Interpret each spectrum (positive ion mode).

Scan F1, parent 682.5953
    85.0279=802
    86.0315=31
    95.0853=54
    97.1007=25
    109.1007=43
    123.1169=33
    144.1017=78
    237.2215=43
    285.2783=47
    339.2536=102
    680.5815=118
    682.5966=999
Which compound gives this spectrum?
Level 4: C41H80NO6+. tR 1397 s.
Peaks:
85.0279: C4H5O2+
95.0853: C7H11+
109.1007: C8H13+
123.1169: C9H15+
237.2215: C16H29O+
285.2783: C18H37O2+
339.2536: C23H33NO+•
682.5966: C41H80NO6+ precursor

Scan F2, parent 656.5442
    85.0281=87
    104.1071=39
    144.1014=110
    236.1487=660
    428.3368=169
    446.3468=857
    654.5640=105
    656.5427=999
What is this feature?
DGTS 28:0, C38H73NO7, [M+H]+; DGTS or DGTA betaine lipid by its class-specific fragments. tR 1331 s.
Peaks:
85.0281: C4H5O2+
144.1014: C7H14NO2+
236.1487: C10H22NO5+
428.3368: C24H46NO5+
446.3468: C24H48NO6+
656.5427: C38H74NO7+ precursor

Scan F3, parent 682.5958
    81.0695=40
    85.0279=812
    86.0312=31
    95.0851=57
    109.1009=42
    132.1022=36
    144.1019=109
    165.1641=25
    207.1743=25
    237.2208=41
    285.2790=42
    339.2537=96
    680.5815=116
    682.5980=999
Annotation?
Precursor ion composition C41H80NO6+; no structure assigned. tR 1400 s.
Peaks:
81.0695: C6H9+
85.0279: C4H5O2+
95.0851: C7H11+
109.1009: C8H13+
237.2208: C16H29O+
285.2790: C18H37O2+
339.2537: C23H33NO+•
682.5980: C41H80NO6+ precursor

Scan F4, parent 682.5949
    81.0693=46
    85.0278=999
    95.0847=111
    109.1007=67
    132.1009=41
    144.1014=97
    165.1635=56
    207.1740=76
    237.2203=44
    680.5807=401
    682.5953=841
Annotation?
Level 4: C41H80NO6+. tR 1381 s.
Peaks:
81.0693: C6H9+
85.0278: C4H5O2+
95.0847: C7H11+
109.1007: C8H13+
165.1635: C12H21+
207.1740: C14H23O+
237.2203: C16H29O+
682.5953: C41H80NO6+ precursor

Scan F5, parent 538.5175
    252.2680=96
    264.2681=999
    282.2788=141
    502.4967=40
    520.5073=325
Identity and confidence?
Lipid: Cer 18:1;O2/16:0 (C34H67NO3, [M+H]+). Double-bond positions are not determined. tR 1340 s.
Peaks:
252.2680: C17H34N+
264.2681: C18H34N+
282.2788: C18H36NO+
502.4967: C34H64NO+ (loss of 2 H2O)
520.5073: C34H66NO2+ (loss of H2O)

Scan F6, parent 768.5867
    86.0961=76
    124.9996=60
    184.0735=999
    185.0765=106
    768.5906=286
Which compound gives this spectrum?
[M+H]+ of PC O-36:4, C44H82NO7P (rule-based lipid annotation). tR 1422 s.
Peaks:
86.0961: C5H12N+
124.9996: C2H6O4P+
184.0735: C5H15NO4P+
768.5906: C44H83NO7P+ precursor

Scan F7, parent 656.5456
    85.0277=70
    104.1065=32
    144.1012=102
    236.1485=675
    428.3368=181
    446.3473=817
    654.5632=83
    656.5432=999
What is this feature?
Fragments are those of a DGTS or DGTA betaine lipid. Mass fits DGTS 28:0, C38H73NO7, as [M+H]+. Sum composition; the individual chains are not resolved. tR 1346 s.
Peaks:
85.0277: C4H5O2+
144.1012: C7H14NO2+
236.1485: C10H22NO5+
428.3368: C24H46NO5+
446.3473: C24H48NO6+
656.5432: C38H74NO7+ precursor

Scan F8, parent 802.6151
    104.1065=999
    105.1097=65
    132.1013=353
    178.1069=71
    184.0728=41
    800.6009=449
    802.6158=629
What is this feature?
Ion C48H84NO8+, likely [M+H]+ of C48H83NO8; structure open. Class: Glycerolipids. Confidence 0.96. tR 1353 s.
Peaks:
104.1065: C5H14NO+
132.1013: C6H14NO2+
178.1069: C7H16NO4+
802.6158: C48H84NO8+ precursor

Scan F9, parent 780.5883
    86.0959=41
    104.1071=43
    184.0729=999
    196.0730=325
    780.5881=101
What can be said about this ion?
Ion C45H83NO7P+, likely [M+H]+ of C45H82NO7P; structure open. Class: Glycerophospholipids. Confidence 0.90. tR 1421 s.
Peaks:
86.0959: C5H12N+
104.1071: C5H14NO+
184.0729: C5H15NO4P+
196.0730: C6H15NO4P+
780.5881: C45H83NO7P+ precursor

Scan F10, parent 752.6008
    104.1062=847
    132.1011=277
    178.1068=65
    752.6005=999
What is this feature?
Best ion formula, uncertain: C44H82NO8+. tR 1380 s.
Peaks:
104.1062: C5H14NO+
132.1011: C6H14NO2+
178.1068: C7H16NO4+
752.6005: C44H82NO8+ precursor

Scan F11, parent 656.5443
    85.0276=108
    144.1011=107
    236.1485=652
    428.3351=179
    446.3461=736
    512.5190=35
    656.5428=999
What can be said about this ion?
Fragments are those of a DGTS or DGTA betaine lipid. Mass fits DGTS 28:0, C38H73NO7, as [M+H]+. Only the total of carbons and double bonds is known. tR 1334 s.
Peaks:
85.0276: C4H5O2+
144.1011: C7H14NO2+
236.1485: C10H22NO5+
428.3351: C24H46NO5+
446.3461: C24H48NO6+
512.5190: C36H66N+ (loss of C2H8O7)
656.5428: C38H74NO7+ precursor

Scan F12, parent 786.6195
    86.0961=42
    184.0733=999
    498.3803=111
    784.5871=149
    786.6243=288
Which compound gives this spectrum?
Unassigned. tR 1377 s.

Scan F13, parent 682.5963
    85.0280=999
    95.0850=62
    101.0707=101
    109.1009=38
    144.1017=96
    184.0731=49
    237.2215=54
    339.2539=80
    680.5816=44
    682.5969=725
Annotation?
Formula only (level 4): ion C41H80NO6+; adduct uncertain. tR 1415 s.
Peaks:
85.0280: C4H5O2+
95.0850: C7H11+
237.2215: C16H29O+
682.5969: C41H80NO6+ precursor

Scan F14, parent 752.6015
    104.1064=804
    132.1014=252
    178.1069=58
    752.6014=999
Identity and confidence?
Best ion formula, uncertain: C44H82NO8+. tR 1393 s.
Peaks:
104.1064: C5H14NO+
132.1014: C6H14NO2+
178.1069: C7H16NO4+
752.6014: C44H82NO8+ precursor

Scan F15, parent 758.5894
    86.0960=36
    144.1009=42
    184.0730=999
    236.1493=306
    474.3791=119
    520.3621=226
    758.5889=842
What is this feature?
DGTS or DGTA betaine lipid; DGTS 36:5; C46H79NO7; [M+H]+. Only the total of carbons and double bonds is known. tR 1330 s.
Peaks:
144.1009: C7H14NO2+
236.1493: C10H22NO5+
474.3791: C26H52NO6+
520.3621: C30H50NO6+
758.5889: C46H80NO7+ precursor

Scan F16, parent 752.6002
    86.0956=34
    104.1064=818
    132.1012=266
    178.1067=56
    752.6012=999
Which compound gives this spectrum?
Best ion formula, uncertain: C44H82NO8+. tR 1378 s.
Peaks:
86.0956: C5H12N+
104.1064: C5H14NO+
132.1012: C6H14NO2+
178.1067: C7H16NO4+
752.6012: C44H82NO8+ precursor

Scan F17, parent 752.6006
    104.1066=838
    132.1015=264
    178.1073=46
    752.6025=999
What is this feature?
Best ion formula, uncertain: C44H82NO8+. tR 1408 s.
Peaks:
104.1066: C5H14NO+
132.1015: C6H14NO2+
178.1073: C7H16NO4+
752.6025: C44H82NO8+ precursor

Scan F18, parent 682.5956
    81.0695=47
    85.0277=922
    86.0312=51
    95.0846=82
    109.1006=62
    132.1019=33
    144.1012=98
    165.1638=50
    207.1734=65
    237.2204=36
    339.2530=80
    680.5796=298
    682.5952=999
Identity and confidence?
Formula only (level 4): ion C41H80NO6+; adduct uncertain. tR 1385 s.
Peaks:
81.0695: C6H9+
85.0277: C4H5O2+
95.0846: C7H11+
109.1006: C8H13+
165.1638: C12H21+
207.1734: C14H23O+
339.2530: C20H35O4+
682.5952: C41H80NO6+ precursor

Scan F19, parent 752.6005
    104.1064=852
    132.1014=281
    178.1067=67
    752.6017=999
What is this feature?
Best ion formula, uncertain: C44H82NO8+. tR 1395 s.
Peaks:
104.1064: C5H14NO+
132.1014: C6H14NO2+
178.1067: C7H16NO4+
752.6017: C44H82NO8+ precursor

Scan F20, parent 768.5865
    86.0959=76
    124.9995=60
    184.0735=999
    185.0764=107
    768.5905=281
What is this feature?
Lipid: PC O-36:4 (C44H82NO7P, [M+H]+). Only the total of carbons and double bonds is known. tR 1423 s.
Peaks:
86.0959: C5H12N+
124.9995: C2H6O4P+
184.0735: C5H15NO4P+
768.5905: C44H83NO7P+ precursor

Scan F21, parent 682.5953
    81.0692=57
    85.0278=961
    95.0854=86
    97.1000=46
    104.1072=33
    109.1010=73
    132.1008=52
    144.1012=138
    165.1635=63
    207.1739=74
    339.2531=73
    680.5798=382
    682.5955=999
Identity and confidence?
Level 4: C41H80NO6+. tR 1383 s.
Peaks:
81.0692: C6H9+
85.0278: C4H5O2+
95.0854: C7H11+
97.1000: C7H13+
109.1010: C8H13+
165.1635: C12H21+
207.1739: C14H23O+
339.2531: C20H35O4+
682.5955: C41H80NO6+ precursor

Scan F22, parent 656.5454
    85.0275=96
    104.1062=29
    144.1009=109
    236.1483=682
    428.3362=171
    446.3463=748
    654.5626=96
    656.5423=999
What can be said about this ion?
Lipid: DGTS 28:0 (C38H73NO7, [M+H]+). Sum composition; the individual chains are not resolved. tR 1332 s.
Peaks:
85.0275: C4H5O2+
144.1009: C7H14NO2+
236.1483: C10H22NO5+
428.3362: C24H46NO5+
446.3463: C24H48NO6+
656.5423: C38H74NO7+ precursor

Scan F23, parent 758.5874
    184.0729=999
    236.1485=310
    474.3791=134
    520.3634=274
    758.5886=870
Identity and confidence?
Unknown. tR 1328 s.

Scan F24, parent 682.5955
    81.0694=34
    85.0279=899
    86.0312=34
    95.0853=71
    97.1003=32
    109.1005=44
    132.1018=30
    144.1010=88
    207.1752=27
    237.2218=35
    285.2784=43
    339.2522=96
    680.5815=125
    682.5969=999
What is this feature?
The ion is best explained as C41H80NO6+. tR 1399 s.
Peaks:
85.0279: C4H5O2+
95.0853: C7H11+
109.1005: C8H13+
285.2784: C18H37O2+
339.2522: C20H35O4+
682.5969: C41H80NO6+ precursor

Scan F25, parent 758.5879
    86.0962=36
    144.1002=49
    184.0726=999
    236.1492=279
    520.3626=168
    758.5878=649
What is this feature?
DGTS 36:5, C46H79NO7, [M+H]+; DGTS or DGTA betaine lipid by its class-specific fragments. tR 1347 s.
Peaks:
236.1492: C10H22NO5+
520.3626: C30H50NO6+
758.5878: C46H80NO7+ precursor

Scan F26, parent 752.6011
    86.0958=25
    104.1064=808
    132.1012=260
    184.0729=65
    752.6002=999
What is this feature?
Best ion formula, uncertain: C44H82NO8+. tR 1411 s.
Peaks:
104.1064: C5H14NO+
132.1012: C6H14NO2+
752.6002: C44H82NO8+ precursor

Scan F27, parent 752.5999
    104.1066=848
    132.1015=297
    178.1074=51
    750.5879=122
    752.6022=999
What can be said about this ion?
Best ion formula, uncertain: C44H82NO8+. tR 1364 s.
Peaks:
104.1066: C5H14NO+
132.1015: C6H14NO2+
178.1074: C7H16NO4+
752.6022: C44H82NO8+ precursor

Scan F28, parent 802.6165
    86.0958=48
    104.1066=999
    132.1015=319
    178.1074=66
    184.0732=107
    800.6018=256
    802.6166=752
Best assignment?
Ion C48H84NO8+, likely [M+H]+ of C48H83NO8; structure open. Class: Glycerolipids. Confidence 0.96. tR 1368 s.
Peaks:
86.0958: C5H12N+
104.1066: C5H14NO+
132.1015: C6H14NO2+
178.1074: C7H16NO4+
184.0732: C9H12O4+•
802.6166: C48H84NO8+ precursor

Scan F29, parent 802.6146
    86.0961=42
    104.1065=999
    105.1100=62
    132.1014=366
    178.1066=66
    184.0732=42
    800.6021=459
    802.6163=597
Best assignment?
Ion C48H84NO8+, likely [M+H]+ of C48H83NO8; structure open. Class: Glycerolipids. Confidence 0.96. tR 1351 s.
Peaks:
86.0961: C5H12N+
104.1065: C5H14NO+
132.1014: C6H14NO2+
178.1066: C7H16NO4+
802.6163: C48H84NO8+ precursor

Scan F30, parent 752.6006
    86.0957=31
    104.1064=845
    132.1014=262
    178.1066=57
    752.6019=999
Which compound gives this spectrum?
Best ion formula, uncertain: C44H82NO8+. tR 1396 s.
Peaks:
104.1064: C5H14NO+
132.1014: C6H14NO2+
178.1066: C7H16NO4+
752.6019: C44H82NO8+ precursor

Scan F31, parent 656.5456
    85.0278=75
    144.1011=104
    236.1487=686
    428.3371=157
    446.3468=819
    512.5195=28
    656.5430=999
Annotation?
Lipid: DGTS 28:0 (C38H73NO7, [M+H]+). Only the total of carbons and double bonds is known. tR 1349 s.
Peaks:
85.0278: C4H5O2+
144.1011: C7H14NO2+
236.1487: C10H22NO5+
428.3371: C24H46NO5+
446.3468: C24H48NO6+
656.5430: C38H74NO7+ precursor

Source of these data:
Organism: Orbicella faveolata
Acquired on: impact II
Preparation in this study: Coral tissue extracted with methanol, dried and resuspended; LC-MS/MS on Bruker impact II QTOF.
Time: Fall
Health: healthy (SCTLD absent)
Material: coral tissue extract
Setting: Looe
Study: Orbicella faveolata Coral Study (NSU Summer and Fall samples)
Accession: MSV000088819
